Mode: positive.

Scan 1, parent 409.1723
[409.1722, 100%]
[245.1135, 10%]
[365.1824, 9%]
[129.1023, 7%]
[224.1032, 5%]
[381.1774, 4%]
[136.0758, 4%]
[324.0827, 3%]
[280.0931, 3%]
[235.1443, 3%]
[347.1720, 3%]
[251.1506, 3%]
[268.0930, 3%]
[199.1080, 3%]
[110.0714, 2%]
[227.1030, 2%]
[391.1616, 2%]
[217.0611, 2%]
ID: Main product ions: 365.1824 C17H25N4O5+, 245.1135 C10H17N2O5+, 224.1032 C10H14N3O3+. Ion formula probably C18H25N4O7+. Observed at 37 s.

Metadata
Species: Variovorax sp. GV004
Acquired on: Q Exactive
Extract: methanol-water (1:1)
Strain: Variovorax sp. GV004
Medium: R2A
Method: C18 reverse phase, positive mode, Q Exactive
Material: culture supernatant
Project: Populus trees 153 microbial isolates
